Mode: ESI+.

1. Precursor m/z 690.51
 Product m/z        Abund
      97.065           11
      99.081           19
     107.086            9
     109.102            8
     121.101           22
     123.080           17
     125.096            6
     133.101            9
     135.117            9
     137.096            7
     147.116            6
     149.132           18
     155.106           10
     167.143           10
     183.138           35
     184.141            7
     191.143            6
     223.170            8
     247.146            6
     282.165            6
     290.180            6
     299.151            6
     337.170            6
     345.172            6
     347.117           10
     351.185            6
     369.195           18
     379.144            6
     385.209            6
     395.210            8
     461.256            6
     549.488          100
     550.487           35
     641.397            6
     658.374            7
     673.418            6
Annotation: [M+H]+ of PE 32:1, C37H72NO8P (rule-based lipid annotation). Eluted at 10.2 min.
Peak formulas, by exact mass: m/z 97.065 C6H9O+ | m/z 99.081 C6H11O+ | m/z 107.086 C8H11+ | m/z 109.102 C8H13+ | m/z 121.101 C9H13+ | m/z 123.080 C8H11O+ | m/z 125.096 C8H13O+ | m/z 133.101 C10H13+ | m/z 135.117 C10H15+ | m/z 137.096 C9H13O+ | m/z 147.116 C11H15+ | m/z 149.132 C11H17+ | m/z 155.106 C9H15O2+ | m/z 167.143 C11H19O+ | m/z 183.138 C11H19O2+ | m/z 191.143 C13H19O+ | m/z 223.170 C14H23O2+ | m/z 247.146 C12H24O3P+ | m/z 345.172 C20H25O5+ | m/z 549.488 C35H65O4+

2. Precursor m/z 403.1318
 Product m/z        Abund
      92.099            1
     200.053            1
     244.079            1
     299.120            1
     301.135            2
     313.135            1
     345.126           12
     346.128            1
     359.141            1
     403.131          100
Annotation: Putatively EGTA (C14H24N2O10, [M+Na]+): O=C(O)CN(CCOCCOCCN(CC(=O)O)CC(=O)O)CC(=O)O Isomers are not excluded. Class: Organic acids and derivatives > Carboxylic acids and derivatives. Eluted at 4.2 min.
Peak formulas, by exact mass: m/z 200.053 C6H11NNaO5+ | m/z 244.079 C8H15NNaO6+ | m/z 345.126 C12H22N2NaO8+ (C2H2O2 lost) | m/z 403.131 C14H24N2NaO10+ (precursor)

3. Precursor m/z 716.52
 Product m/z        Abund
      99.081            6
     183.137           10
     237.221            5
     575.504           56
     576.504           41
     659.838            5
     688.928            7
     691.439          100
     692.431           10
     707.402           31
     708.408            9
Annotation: Lipid: PE 34:2 (C39H74NO8P, [M+H]+). Sum composition; the individual chains are not resolved. Eluted at 10.1 min.
Peak formulas, by exact mass: m/z 99.081 C6H11O+ | m/z 237.221 C16H29O+ | m/z 575.504 C37H67O4+

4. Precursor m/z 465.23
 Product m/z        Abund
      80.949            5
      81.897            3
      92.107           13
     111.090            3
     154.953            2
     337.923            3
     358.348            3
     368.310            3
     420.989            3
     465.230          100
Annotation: No annotation. Eluted at 7.9 min.

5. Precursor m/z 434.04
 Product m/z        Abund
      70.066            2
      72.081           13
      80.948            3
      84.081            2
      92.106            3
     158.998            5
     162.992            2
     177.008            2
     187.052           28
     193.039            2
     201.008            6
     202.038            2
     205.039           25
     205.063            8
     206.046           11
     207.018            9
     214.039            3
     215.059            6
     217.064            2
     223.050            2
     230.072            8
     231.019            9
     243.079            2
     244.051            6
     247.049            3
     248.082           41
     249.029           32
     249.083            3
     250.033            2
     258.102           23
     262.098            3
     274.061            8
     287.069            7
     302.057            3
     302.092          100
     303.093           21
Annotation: Not annotated. Eluted at 4.3 min.

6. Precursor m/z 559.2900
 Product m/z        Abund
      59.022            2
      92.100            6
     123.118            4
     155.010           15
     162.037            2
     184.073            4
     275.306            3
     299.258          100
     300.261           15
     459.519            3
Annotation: Unknown. Eluted at 10.0 min.

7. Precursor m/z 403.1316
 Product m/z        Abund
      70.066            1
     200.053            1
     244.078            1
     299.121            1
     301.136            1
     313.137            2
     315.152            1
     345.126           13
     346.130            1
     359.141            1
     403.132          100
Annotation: Level 2: EGTA | C14H24N2O10 | [M+Na]+ | O=C(O)CN(CCOCCOCCN(CC(=O)O)CC(=O)O)CC(=O)O. Eluted at 3.0 min.
Peak formulas, by exact mass: m/z 70.066 C4H8N+ | m/z 200.053 C6H11NNaO5+ | m/z 299.121 C11H20N2NaO6+ | m/z 403.132 C14H24N2NaO10+ (precursor)

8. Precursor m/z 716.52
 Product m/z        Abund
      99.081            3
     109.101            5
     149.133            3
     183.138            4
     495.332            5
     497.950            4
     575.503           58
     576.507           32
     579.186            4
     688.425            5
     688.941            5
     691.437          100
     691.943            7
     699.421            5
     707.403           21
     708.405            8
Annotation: Fragments are those of a phosphatidylethanolamine. Mass fits PE 34:2, C39H74NO8P, as [M+H]+. Eluted at 10.4 min.
Peak formulas, by exact mass: m/z 109.101 C8H13+ | m/z 575.503 C37H67O4+

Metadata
Species: Theonella swinhoei
Mass spectrometer: Q Exactive
Preparation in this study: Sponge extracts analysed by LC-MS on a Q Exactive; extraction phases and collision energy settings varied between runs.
Project: Theonella swinhoei (white chemotype)
